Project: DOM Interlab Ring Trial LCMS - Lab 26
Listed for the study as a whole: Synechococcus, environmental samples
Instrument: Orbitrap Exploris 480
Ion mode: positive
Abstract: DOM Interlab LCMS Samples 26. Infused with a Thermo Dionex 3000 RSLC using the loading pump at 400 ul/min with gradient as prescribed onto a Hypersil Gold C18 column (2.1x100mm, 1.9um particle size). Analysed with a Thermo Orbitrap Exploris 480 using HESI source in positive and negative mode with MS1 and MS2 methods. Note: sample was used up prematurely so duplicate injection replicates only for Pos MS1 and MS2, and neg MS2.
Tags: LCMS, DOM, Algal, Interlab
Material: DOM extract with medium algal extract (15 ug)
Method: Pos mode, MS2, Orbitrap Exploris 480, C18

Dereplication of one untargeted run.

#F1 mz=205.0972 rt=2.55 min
120.0808 ... 5, 144.0808 ... 6 [C10H10N+ (loss of CH3NO2)], 146.0601 ... 32 [C9H8NO+ (loss of C2H5NO)], 159.0917 ... 5 [C10H11N2+ (loss of CH2O2)],
188.0707 ... 100 [C11H10NO2+ (loss of NH3)], 202.0777 ... 6, 205.0972 ... 18 [C11H13N2O2+ (precursor)]
Call: Tryptophan, C11H12N2O2, [M+H]+, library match (level 2). SMILES NC(Cc1c[nH]c2ccccc12)C(=O)O Ambiguous: O=C(O)CNCc1c[nH]c2ccccc12 fits too. (Organoheterocyclic compounds > Indoles and derivatives)

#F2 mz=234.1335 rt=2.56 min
72.0443 ... 12 [C3H6NO+], 83.0491 ... 13 [C5H7O+], 86.0600 ... 11 [C4H8NO+], 110.0601 ... 45 [C6H8NO+],
111.0440 ... 16 [C6H7O2+], 114.0551 ... 24 [C5H8NO2+], 116.0706 ... 31 [C5H10NO2+], 128.0708 ... 57 [C6H10NO2+],
131.0702 ... 10 [C6H11O3+], 143.0702 ... 15 [C7H11O3+ (loss of C3H9NO2)], 150.0776 ... 23, 152.0708 ... 45 [C8H10NO2+ (loss of C2H10O3)],
160.0967 ... 20 [C7H14NO3+ (loss of C3H6O2)], 170.0815 ... 23 [C8H12NO3+ (loss of C2H8O2)], 202.0777 ... 97, 202.1076 ... 100 [C9H16NO4+ (loss of CH4O)],
203.0842 ... 16, 234.1350 ... 41 [C10H20NO5+ (precursor)]
Call: C10H20NO5+; most likely C10H19NO5 as [M+H]+. No structure assigned. Class: Organooxygen compounds. Estimated probability 0.93.

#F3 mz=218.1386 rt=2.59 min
72.0809 ... 11 [C4H10N+], 86.0964 ... 20 [C5H12N+], 87.0441 ... 6 [C4H7O2+], 96.0806 ... 7 [C6H10N+],
114.0913 ... 100 [C6H12NO+], 120.0807 ... 73 [C8H10N+ (loss of C2H10O4)], 126.0548 ... 5, 132.1019 ... 24 [C6H14NO2+ (loss of C4H6O2)],
154.1227 ... 5 [C9H16NO+ (loss of CH2O2 + H2O)], 172.1081 ... 7, 172.1336 ... 5 [C9H18NO2+ (loss of CH2O2)], 189.1349 ... 9,
200.0708 ... 5, 200.1071 ... 7, 200.1281 ... 51 [C10H18NO3+ (loss of H2O)], 202.0777 ... 66,
203.0851 ... 16, 218.1388 ... 56 [C10H20NO4+ (precursor)]
Call: The ion is C10H20NO4+. Estimated probability 1.00.

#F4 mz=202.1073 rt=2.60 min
84.0444 ... 7 [C4H6NO+], 84.0808 ... 10 [C5H10N+], 86.0965 ... 9 [C5H12N+], 110.0602 ... 9 [C6H8NO+ (loss of C3H8O3)],
112.0756 ... 9 [C6H10NO+ (loss of C3H6O3)], 121.0649 ... 13 [C8H9O+ (loss of CH7NO3)], 125.0598 ... 7 [C7H9O2+ (loss of C2H7NO2)], 128.0707 ... 16 [C6H10NO2+ (loss of C3H6O2)],
129.1024 ... 8, 142.0863 ... 14 [C7H12NO2+ (loss of C2H4O2)], 144.1020 ... 19 [C7H14NO2+ (loss of C2H2O2)], 149.0598 ... 30 [C9H9O2+ (loss of 2 H2O + NH3)],
152.0705 ... 7 [C8H10NO2+ (loss of CH6O2)], 167.0704 ... 10 [C9H11O3+ (loss of H2O + NH3)], 170.0814 ... 9 [C8H12NO3+ (loss of CH4O)], 184.0064 ... 13,
185.0810 ... 100 [C9H13O4+ (loss of NH3)], 202.1082 ... 47 [C9H16NO4+ (precursor)]
Call: The ion is C9H16NO4+. May be an in-source fragment. Estimated probability 0.97.

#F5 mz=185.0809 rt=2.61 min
55.0178 ... 13 [C3H3O+], 79.0542 ... 20 [C6H7+], 83.0492 ... 7 [C5H7O+], 85.0284 ... 40 [C4H5O2+],
86.0965 ... 7, 93.0699 ... 14 [C7H9+ (loss of C2H4O4)], 107.0491 ... 33 [C7H7O+ (loss of C2H6O3)], 117.9796 ... 9,
121.0648 ... 100 [C8H9O+ (loss of CH2O2 + H2O)], 125.0597 ... 20 [C7H9O2+ (loss of C2H4O2)], 139.0754 ... 29 [C8H11O2+ (loss of CH2O2)], 149.0597 ... 88 [C9H9O2+ (loss of 2 H2O)],
157.1014 ... 4, 167.0704 ... 22 [C9H11O3+ (loss of H2O)], 185.0810 ... 62 [C9H13O4+ (precursor)]
Call: The ion is C9H13O4+. Estimated probability 1.00.

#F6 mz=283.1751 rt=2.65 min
89.0597 ... 100 [C4H9O2+ from *CCOCCO], 133.0860 ... 46 [C6H13O3+ from *CCOCCOCCO], 177.1122 ... 11 [C8H17O4+ from *CCOCCOCCOCCO], 202.0777 ... 9,
283.1761 ... 15 [C12H27O7+ (precursor)]
Call: [M+H]+ of Hexaethylene glycol (C12H26O7); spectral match. OCCOCCOCCOCCOCCOCCO. Belongs to Organic oxygen compounds / Organooxygen compounds.

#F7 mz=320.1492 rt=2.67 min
202.0777 ... 10, 202.1226 ... 2 [C13H16NO+], 203.0821 ... 2, 230.1539 ... 31 [C15H20NO+ (loss of C2H2O4)],
258.1488 ... 14 [C16H20NO2+ (loss of CH2O3)], 276.1595 ... 8 [C16H22NO3+ (loss of CO2)], 302.1363 ... 2, 320.1488 ... 100 [C17H22NO5+ (precursor)]
Call: C17H22NO5+; most likely C17H21NO5 as [M+H]+. No structure assigned. Estimated probability 0.85.

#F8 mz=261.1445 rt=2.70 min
72.0808 ... 50, 84.0444 ... 21 [C4H6NO+], 86.0964 ... 29 [C5H12N+], 130.0499 ... 14 [C5H8NO3+],
132.1019 ... 100 [C6H14NO2+], 184.0968 ... 5, 198.1125 ... 14 [C10H16NO3+ (loss of CH5NO2)], 202.0777 ... 6,
244.1179 ... 20 [C11H18NO5+ (loss of NH3)], 261.1443 ... 34 [C11H21N2O5+ (precursor)]
Call: Formula C11H20N2O5, ion [M+H]+. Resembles gamma-Glutamylleucine (CC(C)CC(NC(=O)CCC(N)C(=O)O)C(=O)O) but not peak for peak; possibly an isomer. (Organic acids and derivatives / Carboxylic acids and derivatives)

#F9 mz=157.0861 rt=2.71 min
43.0178 ... 12 [C2H3O+], 69.0699 ... 4 [C5H9+ (loss of C3H4O3)], 79.0542 ... 20 [C6H7+ (loss of C2H6O3)], 93.0699 ... 52 [C7H9+ (loss of CH2O2 + H2O)],
97.0648 ... 48 [C6H9O+ (loss of C2H4O2)], 111.0804 ... 52 [C7H11O+ (loss of CH2O2)], 121.0648 ... 16 [C8H9O+ (loss of 2 H2O)], 139.0754 ... 100 [C8H11O2+ (loss of H2O)],
157.0859 ... 26 [C8H13O3+ (precursor)]
Call: The ion is C8H13O3+. Estimated probability 1.00.

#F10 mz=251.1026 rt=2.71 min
86.0964 ... 5, 88.0393 ... 64 [C3H6NO2+], 120.0809 ... 5 [C8H10N+], 146.0600 ... 7 [C9H8NO+],
152.0706 ... 3 [C8H10NO2+ (loss of C4H5NO2)], 164.0707 ... 14 [C9H10NO2+ (loss of C3H5NO2)], 202.0777 ... 26, 203.0823 ... 6,
205.0608 ... 3 [C10H9N2O3+ (loss of C2H6O)], 205.0865 ... 3, 215.0815 ... 10 [C12H11N2O2+ (loss of 2 H2O)], 215.1178 ... 11,
219.0766 ... 6 [C11H11N2O3+ (loss of CH4O)], 219.1127 ... 4, 233.0920 ... 45 [C12H13N2O3+ (loss of H2O)], 233.1283 ... 13,
251.1026 ... 100 [C12H15N2O4+ (precursor)]
Call: The ion is C12H15N2O4+. Estimated probability 0.99.

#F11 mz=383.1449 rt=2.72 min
70.0652 ... 3 [C4H8N+], 202.0777 ... 34, 203.0839 ... 3, 275.1026 ... 4 [C14H15N2O4+],
291.0990 ... 4, 305.1140 ... 4 [C15H17N2O5+ (loss of C2H6O3)], 319.0927 ... 7 [C15H15N2O6+ (loss of C2H8O2)], 319.1166 ... 3,
323.1243 ... 4 [C15H19N2O6+ (loss of C2H4O2)], 333.1087 ... 7 [C16H17N2O6+ (loss of CH6O2)], 337.0923 ... 3 [C16H17O8+ (loss of CH6N2)], 347.1147 ... 4,
351.1189 ... 40 [C16H19N2O7+ (loss of CH4O)], 365.0864 ... 3, 365.1345 ... 18 [C17H21N2O7+ (loss of H2O)], 365.1727 ... 3,
366.1195 ... 3, 383.1453 ... 100 [C17H23N2O8+ (precursor)]
Call: C17H23N2O8+; most likely C17H22N2O8 as [M+H]+. No structure assigned. Estimated probability 0.71.

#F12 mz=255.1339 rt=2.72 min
70.0651 ... 4 [C4H8N+], 98.0600 ... 36 [C5H8NO+], 120.0807 ... 2 [C8H10N+], 130.0862 ... 8 [C6H12NO2+],
182.0812 ... 2 [C9H12NO3+ (loss of C3H7NO)], 193.0494 ... 2, 195.1126 ... 14 [C10H15N2O2+ (loss of C2H4O2)], 202.0777 ... 18,
203.0858 ... 4, 209.0809 ... 2 [C11H13O4+ (loss of CH6N2)], 223.1079 ... 3 [C11H15N2O3+ (loss of CH4O)], 237.0746 ... 2,
237.1239 ... 4 [C12H17N2O3+ (loss of H2O)], 238.1068 ... 2 [C12H16NO4+ (loss of NH3)], 255.1338 ... 100 [C12H19N2O4+ (precursor)]
Call: The ion is C12H19N2O4+. Estimated probability 0.99.

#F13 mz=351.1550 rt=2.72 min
86.0965 ... 3 [C5H12N+], 185.0960 ... 2 [C13H13O+], 202.0777 ... 25, 203.0847 ... 7,
259.0955 ... 2 [C15H15O4+ (loss of C2H8N2O2)], 287.0920 ... 4 [C16H15O5+ (loss of CH8N2O)], 291.0983 ... 3 [C14H15N2O5+ (loss of C3H8O)], 291.1342 ... 3 [C15H19N2O4+ (loss of C2H4O2)],
301.1194 ... 8, 305.0999 ... 3, 305.1166 ... 3, 306.1339 ... 3 [C16H20NO5+ (loss of CH3NO)],
319.0938 ... 3, 319.1293 ... 12 [C16H19N2O5+ (loss of CH4O)], 333.1073 ... 9, 333.1459 ... 20,
334.1289 ... 3 [C17H20NO6+ (loss of NH3)], 351.1560 ... 100 [C17H23N2O6+ (precursor)]
Call: The ion is C17H23N2O6+. Estimated probability 0.99.

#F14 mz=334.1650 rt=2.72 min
70.0652 ... 2 [C4H8N+], 86.0964 ... 2 [C5H12N+], 116.0708 ... 1 [C5H10NO2+], 130.0863 ... 2 [C6H12NO2+],
134.0812 ... 2 [C5H12NO3+], 144.1022 ... 1 [C7H14NO2+], 173.1288 ... 3, 202.0777 ... 20,
203.0839 ... 3, 214.0864 ... 3 [C13H12NO2+], 256.1329 ... 5 [C16H18NO2+ (loss of C2H6O3)], 274.1064 ... 1 [C15H16NO4+ (loss of C3H8O)],
316.0458 ... 1, 316.1190 ... 4, 316.1346 ... 2, 316.1536 ... 13 [C18H22NO4+ (loss of H2O)],
317.1138 ... 3, 334.1660 ... 100 [C18H24NO5+ (precursor)]
Call: The ion is C18H24NO5+. Estimated probability 0.95.

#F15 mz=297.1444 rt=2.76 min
74.0601 ... 33 [C3H8NO+], 84.0442 ... 5 [C4H6NO+], 136.0757 ... 22 [C8H10NO+], 137.0596 ... 4 [C8H9O2+],
179.0704 ... 35 [C10H11O3+], 191.0702 ... 4 [C11H11O3+], 196.0969 ... 100 [C10H14NO3+], 202.0777 ... 45,
203.0853 ... 11, 219.1130 ... 4 [C12H15N2O2+ (loss of C2H6O3)], 237.1237 ... 17 [C12H17N2O3+ (loss of C2H4O2)], 251.1037 ... 5,
252.1233 ... 4 [C13H18NO4+ (loss of CH3NO)], 265.1183 ... 5 [C13H17N2O4+ (loss of CH4O)], 279.0994 ... 6, 279.1350 ... 17,
280.1176 ... 6 [C14H18NO5+ (loss of NH3)], 297.1447 ... 91 [C14H21N2O5+ (precursor)]
Call: C14H21N2O5+; most likely C14H20N2O5 as [M+H]+. No structure assigned. Class: Carboxylic acids and derivatives. Estimated probability 0.95.

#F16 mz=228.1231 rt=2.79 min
74.0237 ... 4 [C2H4NO2+], 80.0494 ... 4 [C5H6N+], 95.0855 ... 7 [C7H11+], 119.0855 ... 3 [C9H11+],
122.0964 ... 66 [C8H12N+], 123.0804 ... 5 [C8H11O+], 136.1121 ... 6 [C9H14N+ (loss of C2H4O4)], 150.0913 ... 6 [C9H12NO+ (loss of C2H6O3)],
154.0862 ... 6 [C8H12NO2+ (loss of C3H6O2)], 154.1226 ... 6 [C9H16NO+ (loss of C2H2O3)], 168.1019 ... 4 [C9H14NO2+ (loss of C2H4O2)], 182.1175 ... 73 [C10H16NO2+ (loss of CH2O2)],
196.0968 ... 5 [C10H14NO3+ (loss of CH4O)], 202.0777 ... 3, 210.1488 ... 6, 228.1230 ... 100 [C11H18NO4+ (precursor)]
Call: C11H18NO4+; most likely C11H17NO4 as [M+H]+. No structure assigned. Class: Carboxylic acids and derivatives. Estimated probability 0.90.
Ranked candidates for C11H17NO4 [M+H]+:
  C=C(C)C1CNC(C(=O)O)C1CC(=O)OC (in silico) (0.15)
  not listed (0.85)

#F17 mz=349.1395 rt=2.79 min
86.0965 ... 4 [C5H12N+], 201.0908 ... 3 [C13H13O2+], 202.0777 ... 36, 203.0835 ... 8,
215.1068 ... 4 [C14H15O2+], 217.0860 ... 3 [C13H13O3+], 257.1166 ... 2 [C16H17O3+ (loss of CH4N2O3)], 287.1390 ... 4 [C16H19N2O3+ (loss of CH2O3)],
289.1186 ... 4 [C15H17N2O4+ (loss of C2H4O2)], 303.0869 ... 5 [C16H15O6+ (loss of CH6N2)], 303.1348 ... 6 [C16H19N2O4+ (loss of CH2O2)], 304.1187 ... 3 [C16H18NO5+ (loss of CH3NO)],
305.1502 ... 4 [C16H21N2O4+ (loss of CO2)], 317.1156 ... 6, 331.0922 ... 3, 331.1283 ... 13 [C17H19N2O5+ (loss of H2O)],
331.1642 ... 3, 349.1398 ... 100 [C17H21N2O6+ (precursor)]
Call: Tentative composition C17H21N2O6+. This ion alone may not settle the call. Estimated probability 0.68.

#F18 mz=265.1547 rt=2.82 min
120.0808 ... 11 [C8H10N+], 162.1040 ... 2, 163.1119 ... 2 [C11H15O+], 202.0777 ... 8,
203.0823 ... 2, 219.1493 ... 7 [C13H19N2O+ (loss of CH2O2)], 233.0918 ... 2, 247.1102 ... 2,
247.1442 ... 43 [C14H19N2O2+ (loss of H2O)], 265.1549 ... 100 [C14H21N2O3+ (precursor)]
Call: The ion is C14H21N2O3+. Class: Carboxylic acids and derivatives. Estimated probability 1.00.

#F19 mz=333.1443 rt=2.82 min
202.0777 ... 16, 241.0974 ... 8 [C14H13N2O2+ (loss of C3H8O3)], 301.1187 ... 4 [C16H17N2O4+ (loss of CH4O)], 315.1341 ... 100 [C17H19N2O4+ (loss of H2O)],
333.1446 ... 82 [C17H21N2O5+ (precursor)]
Call: C17H21N2O5+; most likely C17H20N2O5 as [M+H]+. No structure assigned. Estimated probability 0.91.

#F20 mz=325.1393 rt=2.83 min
84.0446 ... 16 [C4H6NO+], 119.0492 ... 6 [C8H7O+], 130.0502 ... 7 [C5H8NO3+], 136.0760 ... 70 [C8H10NO+],
137.0601 ... 25 [C8H9O2+], 147.0442 ... 8 [C9H7O2+], 179.0707 ... 81 [C10H11O3+], 196.0973 ... 95 [C10H14NO3+],
202.0777 ... 34, 203.0845 ... 7, 247.1082 ... 8, 262.1079 ... 10 [C14H16NO4+ (loss of CH5NO2)],
279.1363 ... 8, 293.1144 ... 10, 307.0841 ... 6, 307.1310 ... 21,
308.1133 ... 17 [C15H18NO6+ (loss of NH3)], 325.1408 ... 100 [C15H21N2O6+ (precursor)]
Call: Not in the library, but it fragments like Glutamyltyrosine (NC(CCC(O)=NC(Cc1ccc(O)cc1)C(=O)O)C(=O)O) offset by +14.0157 = +CH2. 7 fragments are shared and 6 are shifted. Formula C15H20N2O6, [M+H]+. Treat the relationship as a lead only.

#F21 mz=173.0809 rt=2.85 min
81.0699 ... 26 [C6H9+ (loss of C2H4O4)], 85.0285 ... 17 [C4H5O2+ (loss of C4H8O2)], 95.0492 ... 13 [C6H7O+ (loss of C2H6O3)], 109.0646 ... 30 [C7H9O+ (loss of CH2O2 + H2O)],
111.0441 ... 29 [C6H7O2+ (loss of C2H6O2)], 113.0595 ... 25 [C6H9O2+ (loss of C2H4O2)], 114.9715 ... 18, 117.0699 ... 25,
122.0193 ... 23, 127.0755 ... 39 [C7H11O2+ (loss of CH2O2)], 132.0040 ... 16, 137.0598 ... 100 [C8H9O2+ (loss of 2 H2O)],
145.0647 ... 32, 145.1013 ... 40, 149.9404 ... 23, 150.0142 ... 96,
155.0704 ... 33 [C8H11O3+ (loss of H2O)], 173.0803 ... 58 [C8H13O4+ (precursor)]
Call: The ion is C8H13O4+. Estimated probability 0.99.

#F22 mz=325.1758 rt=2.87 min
124.0760 ... 9 [C7H10NO+], 136.0759 ... 98 [C8H10NO+], 153.1024 ... 97 [C8H13N2O+], 155.0705 ... 20 [C8H11O3+],
202.0777 ... 21, 218.1177 ... 27 [C13H16NO2+], 247.1444 ... 14 [C14H19N2O2+ (loss of C2H6O3)], 250.1441 ... 22 [C14H20NO3+ (loss of C2H5NO2)],
262.1075 ... 16 [C14H16NO4+ (loss of C2H9NO)], 278.1389 ... 100 [C15H20NO4+ (loss of CH5NO)], 279.1357 ... 8, 290.1389 ... 8 [C16H20NO4+ (loss of H2O + NH3)],
293.1493 ... 8 [C15H21N2O4+ (loss of CH4O)], 296.1493 ... 7 [C15H22NO5+ (loss of CH3N)], 307.1315 ... 14, 307.1656 ... 29 [C16H23N2O4+ (loss of H2O)],
308.1496 ... 9 [C16H22NO5+ (loss of NH3)], 325.1768 ... 84 [C16H25N2O5+ (precursor)]
Call: The ion is C16H25N2O5+. Estimated probability 0.98.

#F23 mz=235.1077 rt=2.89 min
130.0651 ... 9 [C9H8N+], 132.0443 ... 5 [C8H6NO+], 157.0760 ... 6 [C10H9N2+ (loss of C2H6O3)], 158.0600 ... 21 [C10H8NO+ (loss of C2H7NO2)],
175.0866 ... 100 [C10H11N2O+ (loss of C2H4O2)], 202.0777 ... 5, 217.0970 ... 9 [C12H13N2O2+ (loss of H2O)], 218.0811 ... 7 [C12H12NO3+ (loss of NH3)],
235.1077 ... 64 [C12H15N2O3+ (precursor)]
Call: C12H15N2O3+; most likely C12H14N2O3 as [M+H]+. No structure assigned. Estimated probability 0.93.
Ranked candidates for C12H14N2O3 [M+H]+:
  COC(=O)C(N)CC1C(=O)Nc2ccccc21 (in silico) (0.15)
  COC(=O)CC1c2ccccc2NC(=O)C1N (0.05)
  COC(=O)C1CC2c3ccccc3NOC2N1 (0.05)
  COC(=O)C1CC2(O)c3ccccc3NC2N1 (0.05)
  not listed (0.70)

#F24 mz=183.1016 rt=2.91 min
93.0698 ... 11 [C7H9+ (loss of C3H6O3)], 95.0855 ... 22 [C7H11+ (loss of C3H4O3)], 97.0648 ... 11 [C6H9O+ (loss of C4H6O2)], 99.0441 ... 49 [C5H7O2+ (loss of C5H8O)],
109.1011 ... 10 [C8H13+ (loss of C2H2O3)], 113.9637 ... 41, 123.0804 ... 46 [C8H11O+ (loss of C2H4O2)], 125.0597 ... 46 [C7H9O2+ (loss of C3H6O)],
127.0754 ... 11 [C7H11O2+ (loss of C3H4O)], 131.9743 ... 20, 137.0961 ... 30 [C9H13O+ (loss of CH2O2)], 141.9587 ... 18,
147.0805 ... 11 [C10H11O+ (loss of 2 H2O)], 155.1067 ... 29 [C9H15O2+ (loss of CO)], 159.9692 ... 28, 165.0913 ... 67 [C10H13O2+ (loss of H2O)],
165.1023 ... 14, 183.1019 ... 100 [C10H15O3+ (precursor)]
Call: The ion is C10H15O3+. Estimated probability 1.00.

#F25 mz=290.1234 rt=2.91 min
84.0441 ... 8 [C4H6NO+], 86.0962 ... 5 [C5H12N+], 96.0441 ... 5 [C5H6NO+], 98.0597 ... 6 [C5H8NO+],
126.0549 ... 30 [C6H8NO2+], 138.0550 ... 100 [C7H8NO2+], 144.0656 ... 22 [C6H10NO3+], 168.0655 ... 24 [C8H10NO3+],
186.0762 ... 23 [C8H12NO4+], 202.0777 ... 71, 203.0846 ... 18, 258.1116 ... 4,
272.0540 ... 4, 272.1093 ... 18, 272.1638 ... 4, 273.1229 ... 4,
290.1199 ... 39 [C12H20NO7+ (precursor)]
Call: The ion is C12H20NO7+. Class: Organooxygen compounds. Estimated probability 1.00.
Ranked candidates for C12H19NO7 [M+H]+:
  C=C(C)C(=O)OC1OC(CO)C(O)C(O)C1NC(C)=O (0.13)
  CC(=O)N(C(=O)C1CC1)C1C(O)OC(CO)C(O)C1O (in silico) (0.04)
  C=C(C)C(=O)OCC1OC(O)C(NC(C)=O)C(O)C1O (0.03)
  not listed (0.80)

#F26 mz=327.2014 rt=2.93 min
89.0597 ... 100 [C4H9O2+ from *CCOCCO], 133.0859 ... 62 [C6H13O3+ from *CCOCCOCCO], 177.1121 ... 15 [C8H17O4+ from *CCOCCOCCOCCO], 202.0777 ... 4,
327.2014 ... 19 [C14H31O8+ (precursor)]
Call: heptaethylene glycol, OCCOCCOCCOCCOCCOCCOCCO; C14H30O8, [M+H]+. No standard was run. Class: Organooxygen compounds. Estimated probability 0.98.
Ranked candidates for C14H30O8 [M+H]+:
  heptaethylene glycol, OCCOCCOCCOCCOCCOCCOCCO (0.98)
  not listed (0.02)

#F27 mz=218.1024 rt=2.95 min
98.0600 ... 4 [C5H8NO+], 144.0654 ... 6 [C6H10NO3+ (loss of C3H6O2)], 158.0812 ... 100 [C7H12NO3+ (loss of C2H4O2)], 183.1017 ... 6,
186.0759 ... 7 [C8H12NO4+ (loss of CH4O)], 200.0817 ... 6, 202.0777 ... 28, 203.0852 ... 6,
204.0865 ... 13 [C8H14NO5+ (loss of CH2)], 218.1024 ... 5 [C9H16NO5+ (precursor)]
Call: The ion is C9H16NO5+. Class: Carboxylic acids and derivatives. Estimated probability 1.00.

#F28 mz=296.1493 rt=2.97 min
74.0237 ... 4 [C2H4NO2+], 132.0808 ... 1 [C9H10N+], 149.0961 ... 8 [C10H13O+], 160.0756 ... 1 [C10H10NO+],
165.0911 ... 11 [C10H13O2+], 178.0863 ... 2 [C10H12NO2+], 191.1067 ... 7 [C12H15O2+], 192.1020 ... 4 [C11H14NO2+],
202.0777 ... 3, 208.1333 ... 5 [C12H18NO2+ (loss of C3H4O3)], 222.1124 ... 1 [C12H16NO3+ (loss of C3H6O2)], 223.1328 ... 3 [C13H19O3+ (loss of C2H3NO2)],
232.1329 ... 1 [C14H18NO2+ (loss of CH2O2 + H2O)], 238.1074 ... 8 [C12H16NO4+ (loss of C3H6O)], 250.1437 ... 18 [C14H20NO3+ (loss of CH2O2)], 254.1386 ... 2 [C13H20NO4+ (loss of C2H2O)],
278.1382 ... 1 [C15H20NO4+ (loss of H2O)], 296.1493 ... 100 [C15H22NO5+ (precursor)]
Call: C15H22NO5+; most likely C15H21NO5 as [M+H]+. No structure assigned. Estimated probability 0.88.

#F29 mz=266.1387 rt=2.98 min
72.0808 ... 7 [C4H10N+], 86.0964 ... 9 [C5H12N+], 202.0777 ... 26, 203.0851 ... 5,
206.0806 ... 4 [C11H12NO3+ (loss of C3H8O)], 206.1176 ... 5 [C12H16NO2+ (loss of C2H4O2)], 220.0967 ... 6 [C12H14NO3+ (loss of C2H6O)], 234.0751 ... 4,
234.1124 ... 7 [C13H16NO3+ (loss of CH4O)], 248.0922 ... 8, 248.1280 ... 79 [C14H18NO3+ (loss of H2O)], 248.1631 ... 4,
252.0873 ... 5, 266.1382 ... 100 [C14H20NO4+ (precursor)]
Call: The ion is C14H20NO4+. Estimated probability 1.00.
